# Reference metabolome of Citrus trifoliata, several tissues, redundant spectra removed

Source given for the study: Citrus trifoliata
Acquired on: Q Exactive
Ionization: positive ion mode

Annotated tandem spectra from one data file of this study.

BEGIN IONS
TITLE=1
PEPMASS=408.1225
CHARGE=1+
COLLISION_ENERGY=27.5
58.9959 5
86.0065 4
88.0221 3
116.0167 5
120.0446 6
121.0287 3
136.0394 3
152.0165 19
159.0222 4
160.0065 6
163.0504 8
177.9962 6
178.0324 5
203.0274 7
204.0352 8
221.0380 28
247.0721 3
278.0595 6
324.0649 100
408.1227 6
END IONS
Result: Ion C18H22N3O6S+, likely [M+H]+ of C18H21N3O6S; structure open. Class: Carboxylic acids and derivatives.
Peak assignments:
- 58.9959 = C2H3S+
- 86.0065 = C3H4NS+
- 116.0167 = C4H6NOS+
- 120.0446 = C7H6NO+
- 152.0165 = C7H6NOS+
- 160.0065 = C5H6NO3S+
- 163.0504 = C8H7N2O2+
- 178.0324 = C9H8NOS+
- 203.0274 = C10H7N2OS+
- 278.0595 = C12H12N3O3S+
- 324.0649 = C13H14N3O5S+ (loss of C5H8O)
- 408.1227 = C18H22N3O6S+ (precursor)

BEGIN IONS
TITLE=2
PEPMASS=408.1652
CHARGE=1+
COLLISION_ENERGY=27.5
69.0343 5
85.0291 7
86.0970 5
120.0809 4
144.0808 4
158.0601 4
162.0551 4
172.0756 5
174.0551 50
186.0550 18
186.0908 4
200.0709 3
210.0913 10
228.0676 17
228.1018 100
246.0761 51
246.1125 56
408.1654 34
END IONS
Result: Ion C20H26NO8+, likely [M+H]+ of C20H25NO8; structure open.
Peak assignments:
- 69.0343 = C4H5O+
- 85.0291 = C4H5O2+
- 86.0970 = C5H12N+
- 158.0601 = C10H8NO+
- 162.0551 = C9H8NO2+
- 172.0756 = C11H10NO+
- 174.0551 = C10H8NO2+
- 186.0550 = C11H8NO2+
- 186.0908 = C12H12NO+
- 210.0913 = C14H12NO+
- 228.1018 = C14H14NO2+
- 246.0761 = C13H12NO4+
- 246.1125 = C14H16NO3+
- 408.1654 = C20H26NO8+ (precursor)

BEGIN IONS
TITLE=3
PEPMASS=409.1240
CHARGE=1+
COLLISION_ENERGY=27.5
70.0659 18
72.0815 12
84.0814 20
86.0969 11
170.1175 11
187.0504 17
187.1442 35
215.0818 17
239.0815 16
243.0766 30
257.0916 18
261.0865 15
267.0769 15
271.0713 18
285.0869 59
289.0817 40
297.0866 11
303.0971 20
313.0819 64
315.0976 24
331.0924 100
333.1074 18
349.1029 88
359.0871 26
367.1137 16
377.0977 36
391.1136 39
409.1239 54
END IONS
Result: Formula only (level 4): C18H20N2O9, [M+H]+.
Peak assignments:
- 70.0659 = C4H8N+
- 72.0815 = C4H10N+
- 84.0814 = C5H10N+
- 86.0969 = C5H12N+
- 170.1175 = C9H16NO2+
- 187.0504 = C10H7N2O2+
- 215.0818 = C12H11N2O2+
- 239.0815 = C14H11N2O2+
- 243.0766 = C13H11N2O3+
- 257.0916 = C14H13N2O3+
- 261.0865 = C13H13N2O4+
- 267.0769 = C15H11N2O3+
- 271.0713 = C14H11N2O4+
- 285.0869 = C15H13N2O4+
- 289.0817 = C14H13N2O5+
- 297.0866 = C16H13N2O4+
- 303.0971 = C15H15N2O5+
- 313.0819 = C16H13N2O5+ (loss of C2H8O4)
- 315.0976 = C16H15N2O5+ (loss of C2H6O4)
- 331.0924 = C16H15N2O6+ (loss of C2H6O3)
- 349.1029 = C16H17N2O7+ (loss of C2H4O2)
- 359.0871 = C17H15N2O7+ (loss of CH6O2)
- 367.1137 = C16H19N2O8+ (loss of C2H2O)
- 377.0977 = C17H17N2O8+ (loss of CH4O)
- 391.1136 = C18H19N2O8+ (loss of H2O)
- 409.1239 = C18H21N2O9+ (precursor)

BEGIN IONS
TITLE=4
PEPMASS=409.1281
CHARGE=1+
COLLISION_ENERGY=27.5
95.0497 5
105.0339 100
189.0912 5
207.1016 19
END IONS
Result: Ion formula probably C23H21O7+.
Peak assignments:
- 95.0497 = C6H7O+
- 105.0339 = C7H5O+
- 189.0912 = C12H13O2+
- 207.1016 = C12H15O3+

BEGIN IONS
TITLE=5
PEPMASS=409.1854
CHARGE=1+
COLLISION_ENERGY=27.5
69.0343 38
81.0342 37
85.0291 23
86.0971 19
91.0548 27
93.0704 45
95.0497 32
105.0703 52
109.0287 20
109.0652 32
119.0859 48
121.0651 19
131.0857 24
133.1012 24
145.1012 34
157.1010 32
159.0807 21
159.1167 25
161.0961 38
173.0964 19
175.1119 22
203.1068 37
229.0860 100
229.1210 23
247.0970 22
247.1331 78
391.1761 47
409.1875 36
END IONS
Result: Formula only (level 4): C21H28O8, [M+H]+.
Peak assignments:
- 69.0343 = C4H5O+
- 81.0342 = C5H5O+
- 85.0291 = C4H5O2+
- 91.0548 = C7H7+
- 93.0704 = C7H9+
- 95.0497 = C6H7O+
- 105.0703 = C8H9+
- 109.0287 = C6H5O2+
- 109.0652 = C7H9O+
- 119.0859 = C9H11+
- 121.0651 = C8H9O+
- 131.0857 = C10H11+
- 133.1012 = C10H13+
- 145.1012 = C11H13+
- 157.1010 = C12H13+
- 159.0807 = C11H11O+
- 159.1167 = C12H15+
- 161.0961 = C11H13O+
- 173.0964 = C12H13O+
- 175.1119 = C12H15O+
- 203.1068 = C13H15O2+
- 229.0860 = C14H13O3+
- 247.0970 = C14H15O4+
- 247.1331 = C15H19O3+
- 391.1761 = C21H27O7+ (loss of H2O)
- 409.1875 = C21H29O8+ (precursor)

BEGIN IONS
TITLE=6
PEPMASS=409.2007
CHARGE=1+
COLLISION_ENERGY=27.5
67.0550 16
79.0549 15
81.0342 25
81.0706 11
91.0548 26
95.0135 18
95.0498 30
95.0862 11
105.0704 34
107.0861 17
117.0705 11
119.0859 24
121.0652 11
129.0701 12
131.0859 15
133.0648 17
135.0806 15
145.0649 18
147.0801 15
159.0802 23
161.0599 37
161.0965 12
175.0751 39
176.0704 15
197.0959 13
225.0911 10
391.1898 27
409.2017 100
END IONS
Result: Ion formula C25H29O5+; adduct and structure open.
Peak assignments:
- 67.0550 = C5H7+
- 79.0549 = C6H7+
- 81.0342 = C5H5O+
- 81.0706 = C6H9+
- 91.0548 = C7H7+
- 95.0135 = C5H3O2+
- 95.0498 = C6H7O+
- 95.0862 = C7H11+
- 105.0704 = C8H9+
- 107.0861 = C8H11+
- 117.0705 = C9H9+
- 119.0859 = C9H11+
- 121.0652 = C8H9O+
- 129.0701 = C10H9+
- 131.0859 = C10H11+
- 133.0648 = C9H9O+
- 135.0806 = C9H11O+
- 145.0649 = C10H9O+
- 147.0801 = C10H11O+
- 159.0802 = C11H11O+
- 161.0599 = C10H9O2+
- 161.0965 = C11H13O+
- 175.0751 = C11H11O2+
- 197.0959 = C14H13O+
- 225.0911 = C15H13O2+
- 391.1898 = C25H27O4+ (loss of H2O)
- 409.2017 = C25H29O5+ (precursor)

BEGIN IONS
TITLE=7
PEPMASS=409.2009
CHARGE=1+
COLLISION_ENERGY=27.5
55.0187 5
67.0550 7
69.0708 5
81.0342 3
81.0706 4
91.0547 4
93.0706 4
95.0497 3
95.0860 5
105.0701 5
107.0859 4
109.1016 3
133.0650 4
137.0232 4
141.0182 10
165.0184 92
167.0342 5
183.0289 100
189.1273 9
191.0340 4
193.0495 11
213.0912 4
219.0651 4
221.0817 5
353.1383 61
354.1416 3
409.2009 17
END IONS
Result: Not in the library, but it fragments like Glabrol (CC(C)=CCc1cc(C2CC(=O)c3ccc(O)c(CC=C(C)C)c3O2)ccc1O) offset by +15.9949 = +O. (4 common, 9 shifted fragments) Formula C25H28O5, [M+H]+. The scaffold is a hypothesis.
Peak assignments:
- 55.0187 = C3H3O+
- 69.0708 = C5H9+
- 81.0342 = C5H5O+
- 133.0650 = C9H9O+
- 137.0232 = C7H5O3+
- 165.0184 = C8H5O4+
- 167.0342 = C8H7O4+
- 183.0289 = C8H7O5+
- 189.1273 = C13H17O+
- 193.0495 = C10H9O4+
- 213.0912 = C14H13O2+
- 219.0651 = C12H11O4+
- 221.0817 = C12H13O4+
- 353.1383 = C21H21O5+ (loss of C4H8)
- 409.2009 = C25H29O5+ (precursor)

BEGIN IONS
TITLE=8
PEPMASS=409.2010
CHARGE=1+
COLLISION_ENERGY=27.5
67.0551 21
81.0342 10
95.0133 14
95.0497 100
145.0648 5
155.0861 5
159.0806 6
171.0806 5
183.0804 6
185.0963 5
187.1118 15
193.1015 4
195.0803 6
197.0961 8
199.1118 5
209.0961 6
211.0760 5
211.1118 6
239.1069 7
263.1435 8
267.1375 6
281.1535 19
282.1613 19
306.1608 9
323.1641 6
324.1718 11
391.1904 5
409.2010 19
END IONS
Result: Ion formula probably C25H29O5+.
Peak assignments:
- 67.0551 = C5H7+
- 81.0342 = C5H5O+
- 95.0133 = C5H3O2+
- 95.0497 = C6H7O+
- 145.0648 = C10H9O+
- 155.0861 = C12H11+
- 159.0806 = C11H11O+
- 171.0806 = C12H11O+
- 183.0804 = C13H11O+
- 185.0963 = C13H13O+
- 187.1118 = C13H15O+
- 193.1015 = C15H13+
- 195.0803 = C14H11O+
- 197.0961 = C14H13O+
- 199.1118 = C14H15O+
- 209.0961 = C15H13O+
- 211.0760 = C14H11O2+
- 211.1118 = C15H15O+
- 239.1069 = C16H15O2+
- 263.1435 = C19H19O+
- 267.1375 = C18H19O2+
- 281.1535 = C19H21O2+
- 282.1613 = C19H22O2+•
- 323.1641 = C21H23O3+ (loss of C4H6O2)
- 324.1718 = C21H24O3+•
- 391.1904 = C25H27O4+ (loss of H2O)
- 409.2010 = C25H29O5+ (precursor)

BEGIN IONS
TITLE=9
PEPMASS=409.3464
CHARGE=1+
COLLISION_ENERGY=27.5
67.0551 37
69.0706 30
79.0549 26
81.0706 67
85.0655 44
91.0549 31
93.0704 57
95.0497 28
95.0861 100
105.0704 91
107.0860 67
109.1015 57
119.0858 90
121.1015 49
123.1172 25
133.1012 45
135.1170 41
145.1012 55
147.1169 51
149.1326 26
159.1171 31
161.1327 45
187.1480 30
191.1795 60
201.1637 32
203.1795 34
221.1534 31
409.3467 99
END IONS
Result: Ion formula C29H45O+; adduct and structure open.
Peak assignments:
- 67.0551 = C5H7+
- 69.0706 = C5H9+
- 79.0549 = C6H7+
- 81.0706 = C6H9+
- 85.0655 = C5H9O+
- 91.0549 = C7H7+
- 93.0704 = C7H9+
- 95.0497 = C6H7O+
- 95.0861 = C7H11+
- 105.0704 = C8H9+
- 107.0860 = C8H11+
- 109.1015 = C8H13+
- 119.0858 = C9H11+
- 121.1015 = C9H13+
- 123.1172 = C9H15+
- 133.1012 = C10H13+
- 135.1170 = C10H15+
- 145.1012 = C11H13+
- 147.1169 = C11H15+
- 149.1326 = C11H17+
- 159.1171 = C12H15+
- 161.1327 = C12H17+
- 187.1480 = C14H19+
- 191.1795 = C14H23+
- 201.1637 = C15H21+
- 203.1795 = C15H23+
- 409.3467 = C29H45O+ (precursor)

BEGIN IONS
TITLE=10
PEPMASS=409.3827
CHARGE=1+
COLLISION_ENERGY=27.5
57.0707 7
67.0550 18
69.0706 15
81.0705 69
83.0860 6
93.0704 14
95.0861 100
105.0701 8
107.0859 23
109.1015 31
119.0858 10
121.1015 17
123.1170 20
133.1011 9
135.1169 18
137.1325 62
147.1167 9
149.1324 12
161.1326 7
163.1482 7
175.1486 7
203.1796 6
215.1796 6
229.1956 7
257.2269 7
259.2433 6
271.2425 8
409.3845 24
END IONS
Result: Ion formula C30H49+; adduct and structure open.
Peak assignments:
- 57.0707 = C4H9+
- 67.0550 = C5H7+
- 69.0706 = C5H9+
- 81.0705 = C6H9+
- 83.0860 = C6H11+
- 93.0704 = C7H9+
- 95.0861 = C7H11+
- 105.0701 = C8H9+
- 107.0859 = C8H11+
- 109.1015 = C8H13+
- 119.0858 = C9H11+
- 121.1015 = C9H13+
- 123.1170 = C9H15+
- 133.1011 = C10H13+
- 135.1169 = C10H15+
- 137.1325 = C10H17+
- 147.1167 = C11H15+
- 149.1324 = C11H17+
- 161.1326 = C12H17+
- 163.1482 = C12H19+
- 175.1486 = C13H19+
- 203.1796 = C15H23+
- 215.1796 = C16H23+
- 229.1956 = C17H25+
- 257.2269 = C19H29+
- 259.2433 = C19H31+
- 271.2425 = C20H31+
- 409.3845 = C30H49+ (precursor)

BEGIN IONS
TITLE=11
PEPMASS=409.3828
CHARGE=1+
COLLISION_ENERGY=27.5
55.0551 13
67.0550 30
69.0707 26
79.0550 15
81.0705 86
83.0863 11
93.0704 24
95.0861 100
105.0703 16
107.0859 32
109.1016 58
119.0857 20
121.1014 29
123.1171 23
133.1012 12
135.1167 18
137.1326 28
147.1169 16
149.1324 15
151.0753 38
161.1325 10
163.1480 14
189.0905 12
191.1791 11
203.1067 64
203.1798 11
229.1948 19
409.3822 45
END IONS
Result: Ion formula C30H49+; adduct and structure open.
Peak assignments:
- 55.0551 = C4H7+
- 67.0550 = C5H7+
- 69.0707 = C5H9+
- 79.0550 = C6H7+
- 81.0705 = C6H9+
- 83.0863 = C6H11+
- 93.0704 = C7H9+
- 95.0861 = C7H11+
- 105.0703 = C8H9+
- 107.0859 = C8H11+
- 109.1016 = C8H13+
- 119.0857 = C9H11+
- 121.1014 = C9H13+
- 123.1171 = C9H15+
- 133.1012 = C10H13+
- 135.1167 = C10H15+
- 137.1326 = C10H17+
- 147.1169 = C11H15+
- 149.1324 = C11H17+
- 161.1325 = C12H17+
- 163.1480 = C12H19+
- 191.1791 = C14H23+
- 203.1798 = C15H23+
- 229.1948 = C17H25+
- 409.3822 = C30H49+ (precursor)

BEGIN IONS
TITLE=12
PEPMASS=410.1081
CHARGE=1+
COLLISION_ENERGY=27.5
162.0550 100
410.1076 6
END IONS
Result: Ion formula probably C18H20NO10+. Class: Organooxygen compounds.
Peak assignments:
- 162.0550 = C9H8NO2+
- 410.1076 = C18H20NO10+ (precursor)

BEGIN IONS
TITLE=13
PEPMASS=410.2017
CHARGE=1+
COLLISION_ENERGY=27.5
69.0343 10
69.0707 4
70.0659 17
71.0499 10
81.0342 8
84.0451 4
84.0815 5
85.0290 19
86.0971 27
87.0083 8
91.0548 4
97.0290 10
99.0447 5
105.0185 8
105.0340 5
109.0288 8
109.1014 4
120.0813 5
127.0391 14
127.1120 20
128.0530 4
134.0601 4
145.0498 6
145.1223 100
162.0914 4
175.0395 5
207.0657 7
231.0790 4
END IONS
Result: Ion formula C17H32NO10+; adduct and structure open. Class: Saccharolipids.
Peak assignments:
- 69.0343 = C4H5O+
- 71.0499 = C4H7O+
- 81.0342 = C5H5O+
- 85.0290 = C4H5O2+
- 87.0083 = C3H3O3+
- 97.0290 = C5H5O2+
- 99.0447 = C5H7O2+
- 105.0185 = C3H5O4+
- 105.0340 = C7H5O+
- 109.0288 = C6H5O2+
- 127.0391 = C6H7O3+
- 127.1120 = C8H15O+
- 145.0498 = C6H9O4+
- 145.1223 = C8H17O2+
- 175.0395 = C10H7O3+
- 207.0657 = C11H11O4+

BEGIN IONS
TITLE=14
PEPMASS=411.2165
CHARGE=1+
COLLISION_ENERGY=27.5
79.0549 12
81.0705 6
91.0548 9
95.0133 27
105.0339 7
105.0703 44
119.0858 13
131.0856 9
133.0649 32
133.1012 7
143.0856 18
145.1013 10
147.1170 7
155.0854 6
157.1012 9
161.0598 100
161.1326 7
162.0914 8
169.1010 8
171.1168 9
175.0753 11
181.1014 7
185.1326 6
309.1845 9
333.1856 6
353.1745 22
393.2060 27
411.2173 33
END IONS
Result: Ion formula C25H31O5+; adduct and structure open.
Peak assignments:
- 79.0549 = C6H7+
- 81.0705 = C6H9+
- 91.0548 = C7H7+
- 95.0133 = C5H3O2+
- 105.0339 = C7H5O+
- 105.0703 = C8H9+
- 119.0858 = C9H11+
- 131.0856 = C10H11+
- 133.0649 = C9H9O+
- 133.1012 = C10H13+
- 143.0856 = C11H11+
- 145.1013 = C11H13+
- 147.1170 = C11H15+
- 155.0854 = C12H11+
- 157.1012 = C12H13+
- 161.0598 = C10H9O2+
- 161.1326 = C12H17+
- 169.1010 = C13H13+
- 171.1168 = C13H15+
- 175.0753 = C11H11O2+
- 181.1014 = C14H13+
- 185.1326 = C14H17+
- 309.1845 = C21H25O2+
- 333.1856 = C23H25O2+ (loss of C2H6O3)
- 353.1745 = C22H25O4+ (loss of C3H6O)
- 393.2060 = C25H29O4+ (loss of H2O)
- 411.2173 = C25H31O5+ (precursor)

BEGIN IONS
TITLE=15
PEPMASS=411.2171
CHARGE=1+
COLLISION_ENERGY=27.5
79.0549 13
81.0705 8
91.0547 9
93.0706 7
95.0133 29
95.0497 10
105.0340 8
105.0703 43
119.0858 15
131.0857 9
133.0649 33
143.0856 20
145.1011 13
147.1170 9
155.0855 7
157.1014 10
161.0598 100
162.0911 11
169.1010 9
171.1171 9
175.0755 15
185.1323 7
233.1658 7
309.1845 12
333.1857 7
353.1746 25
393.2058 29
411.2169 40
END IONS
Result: Ion formula C25H31O5+; adduct and structure open.
Peak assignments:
- 79.0549 = C6H7+
- 81.0705 = C6H9+
- 91.0547 = C7H7+
- 93.0706 = C7H9+
- 95.0133 = C5H3O2+
- 95.0497 = C6H7O+
- 105.0340 = C7H5O+
- 105.0703 = C8H9+
- 119.0858 = C9H11+
- 131.0857 = C10H11+
- 133.0649 = C9H9O+
- 143.0856 = C11H11+
- 145.1011 = C11H13+
- 147.1170 = C11H15+
- 155.0855 = C12H11+
- 157.1014 = C12H13+
- 161.0598 = C10H9O2+
- 169.1010 = C13H13+
- 171.1171 = C13H15+
- 175.0755 = C11H11O2+
- 185.1323 = C14H17+
- 309.1845 = C21H25O2+
- 333.1857 = C23H25O2+ (loss of C2H6O3)
- 353.1746 = C22H25O4+ (loss of C3H6O)
- 393.2058 = C25H29O4+ (loss of H2O)
- 411.2169 = C25H31O5+ (precursor)

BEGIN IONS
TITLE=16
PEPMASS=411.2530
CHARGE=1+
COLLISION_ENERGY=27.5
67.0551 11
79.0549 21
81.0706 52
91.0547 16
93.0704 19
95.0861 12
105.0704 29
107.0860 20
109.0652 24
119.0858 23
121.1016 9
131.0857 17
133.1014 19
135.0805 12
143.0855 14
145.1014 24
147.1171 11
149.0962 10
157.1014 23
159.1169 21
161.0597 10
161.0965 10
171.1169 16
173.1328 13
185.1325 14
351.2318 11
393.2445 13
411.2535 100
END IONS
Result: Ion formula C26H35O4+; adduct and structure open.
Peak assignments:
- 67.0551 = C5H7+
- 79.0549 = C6H7+
- 81.0706 = C6H9+
- 91.0547 = C7H7+
- 93.0704 = C7H9+
- 95.0861 = C7H11+
- 105.0704 = C8H9+
- 107.0860 = C8H11+
- 109.0652 = C7H9O+
- 119.0858 = C9H11+
- 121.1016 = C9H13+
- 131.0857 = C10H11+
- 133.1014 = C10H13+
- 135.0805 = C9H11O+
- 143.0855 = C11H11+
- 145.1014 = C11H13+
- 147.1171 = C11H15+
- 149.0962 = C10H13O+
- 157.1014 = C12H13+
- 159.1169 = C12H15+
- 161.0597 = C10H9O2+
- 161.0965 = C11H13O+
- 171.1169 = C13H15+
- 173.1328 = C13H17+
- 185.1325 = C14H17+
- 351.2318 = C24H31O2+ (loss of C2H4O2)
- 411.2535 = C26H35O4+ (precursor)
Ranked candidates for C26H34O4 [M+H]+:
- CC1=CC(C)C2C(C=CC3C(C)C=CC=CC(C)OC(=O)C(C)C(=O)CC(=O)C32)C1, p=28%
- other, p=72%

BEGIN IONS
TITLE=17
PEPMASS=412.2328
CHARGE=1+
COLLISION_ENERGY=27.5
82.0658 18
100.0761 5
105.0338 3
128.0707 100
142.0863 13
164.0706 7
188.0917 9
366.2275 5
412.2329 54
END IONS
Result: Ion formula probably C21H34NO7+.
Peak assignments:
- 82.0658 = C5H8N+
- 100.0761 = C5H10NO+
- 128.0707 = C6H10NO2+
- 142.0863 = C7H12NO2+
- 164.0706 = C9H10NO2+
- 188.0917 = C8H14NO4+
- 366.2275 = C20H32NO5+ (loss of CH2O2)
- 412.2329 = C21H34NO7+ (precursor)

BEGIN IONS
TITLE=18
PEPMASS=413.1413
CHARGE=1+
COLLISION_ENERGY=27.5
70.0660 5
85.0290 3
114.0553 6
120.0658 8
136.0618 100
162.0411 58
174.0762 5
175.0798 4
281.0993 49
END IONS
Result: Tentative: N6-Threonylcarbamoyladenosine (C15H20N6O8, [M+H]+), CC(O)C(NC(=O)Nc1ncnc2c1ncn2C1OC(CO)C(O)C1O)C(=O)O, or a close isomer. Belongs to Nucleosides, nucleotides, and analogues > Purine nucleosides.
Peak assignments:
- 85.0290 = C4H5O2+
- 120.0658 = C4H10NO3+
- 136.0618 = C5H6N5+
- 162.0411 = C6H4N5O+
- 281.0993 = C10H13N6O4+

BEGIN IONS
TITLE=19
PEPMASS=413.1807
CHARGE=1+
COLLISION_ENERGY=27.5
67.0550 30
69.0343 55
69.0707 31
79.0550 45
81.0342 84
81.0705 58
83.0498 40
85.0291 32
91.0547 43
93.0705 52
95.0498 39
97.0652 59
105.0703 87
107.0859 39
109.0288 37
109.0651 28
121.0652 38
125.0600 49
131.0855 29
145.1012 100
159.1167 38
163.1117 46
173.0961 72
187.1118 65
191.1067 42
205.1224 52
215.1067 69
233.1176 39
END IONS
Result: Ion formula C20H29O9+; adduct and structure open.
Peak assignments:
- 67.0550 = C5H7+
- 69.0343 = C4H5O+
- 69.0707 = C5H9+
- 79.0550 = C6H7+
- 81.0342 = C5H5O+
- 81.0705 = C6H9+
- 83.0498 = C5H7O+
- 85.0291 = C4H5O2+
- 91.0547 = C7H7+
- 93.0705 = C7H9+
- 95.0498 = C6H7O+
- 97.0652 = C6H9O+
- 105.0703 = C8H9+
- 107.0859 = C8H11+
- 109.0288 = C6H5O2+
- 109.0651 = C7H9O+
- 121.0652 = C8H9O+
- 125.0600 = C7H9O2+
- 131.0855 = C10H11+
- 145.1012 = C11H13+
- 159.1167 = C12H15+
- 163.1117 = C11H15O+
- 173.0961 = C12H13O+
- 187.1118 = C13H15O+
- 191.1067 = C12H15O2+
- 205.1224 = C13H17O2+
- 215.1067 = C14H15O2+
- 233.1176 = C14H17O3+

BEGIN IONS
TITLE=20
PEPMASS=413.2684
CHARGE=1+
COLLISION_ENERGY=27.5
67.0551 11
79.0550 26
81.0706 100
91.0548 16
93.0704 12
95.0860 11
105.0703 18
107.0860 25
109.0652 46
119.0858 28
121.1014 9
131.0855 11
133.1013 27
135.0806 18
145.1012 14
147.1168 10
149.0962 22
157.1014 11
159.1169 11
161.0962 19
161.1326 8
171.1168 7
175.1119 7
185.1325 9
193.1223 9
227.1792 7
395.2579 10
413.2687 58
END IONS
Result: Ion formula C26H37O4+; adduct and structure open.
Peak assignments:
- 67.0551 = C5H7+
- 79.0550 = C6H7+
- 81.0706 = C6H9+
- 91.0548 = C7H7+
- 93.0704 = C7H9+
- 95.0860 = C7H11+
- 105.0703 = C8H9+
- 107.0860 = C8H11+
- 109.0652 = C7H9O+
- 119.0858 = C9H11+
- 121.1014 = C9H13+
- 131.0855 = C10H11+
- 133.1013 = C10H13+
- 135.0806 = C9H11O+
- 145.1012 = C11H13+
- 147.1168 = C11H15+
- 149.0962 = C10H13O+
- 157.1014 = C12H13+
- 159.1169 = C12H15+
- 161.0962 = C11H13O+
- 161.1326 = C12H17+
- 171.1168 = C13H15+
- 175.1119 = C12H15O+
- 185.1325 = C14H17+
- 193.1223 = C12H17O2+
- 227.1792 = C17H23+
- 395.2579 = C26H35O3+ (loss of H2O)
- 413.2687 = C26H37O4+ (precursor)

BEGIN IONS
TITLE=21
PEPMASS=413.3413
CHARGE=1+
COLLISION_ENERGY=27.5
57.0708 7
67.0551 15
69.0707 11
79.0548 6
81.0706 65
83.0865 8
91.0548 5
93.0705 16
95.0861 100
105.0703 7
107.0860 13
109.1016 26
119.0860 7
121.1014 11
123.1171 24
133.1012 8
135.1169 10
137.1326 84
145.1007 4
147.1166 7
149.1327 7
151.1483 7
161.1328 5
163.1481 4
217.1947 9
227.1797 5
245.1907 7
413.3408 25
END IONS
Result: Ion formula C28H45O2+; adduct and structure open.
Peak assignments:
- 57.0708 = C4H9+
- 67.0551 = C5H7+
- 69.0707 = C5H9+
- 79.0548 = C6H7+
- 81.0706 = C6H9+
- 83.0865 = C6H11+
- 91.0548 = C7H7+
- 93.0705 = C7H9+
- 95.0861 = C7H11+
- 105.0703 = C8H9+
- 107.0860 = C8H11+
- 109.1016 = C8H13+
- 119.0860 = C9H11+
- 121.1014 = C9H13+
- 123.1171 = C9H15+
- 133.1012 = C10H13+
- 135.1169 = C10H15+
- 137.1326 = C10H17+
- 145.1007 = C11H13+
- 147.1166 = C11H15+
- 149.1327 = C11H17+
- 151.1483 = C11H19+
- 161.1328 = C12H17+
- 163.1481 = C12H19+
- 217.1947 = C16H25+
- 227.1797 = C17H23+
- 245.1907 = C17H25O+
- 413.3408 = C28H45O2+ (precursor)

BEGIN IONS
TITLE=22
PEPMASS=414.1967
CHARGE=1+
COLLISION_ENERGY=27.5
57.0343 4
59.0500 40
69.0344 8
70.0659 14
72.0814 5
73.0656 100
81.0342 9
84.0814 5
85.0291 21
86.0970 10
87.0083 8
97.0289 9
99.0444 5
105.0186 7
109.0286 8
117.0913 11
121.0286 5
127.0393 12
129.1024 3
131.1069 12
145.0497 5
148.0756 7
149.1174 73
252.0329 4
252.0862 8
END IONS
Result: Ion C16H32NO11+, likely [M+NH4]+ of C16H28O11; structure open.
Peak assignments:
- 57.0343 = C3H5O+
- 59.0500 = C3H7O+
- 69.0344 = C4H5O+
- 73.0656 = C4H9O+
- 81.0342 = C5H5O+
- 85.0291 = C4H5O2+
- 87.0083 = C3H3O3+
- 97.0289 = C5H5O2+
- 99.0444 = C5H7O2+
- 105.0186 = C3H5O4+
- 109.0286 = C6H5O2+
- 117.0913 = C6H13O2+
- 121.0286 = C7H5O2+
- 127.0393 = C6H7O3+
- 131.1069 = C7H15O2+
- 145.0497 = C6H9O4+
- 149.1174 = C7H17O3+
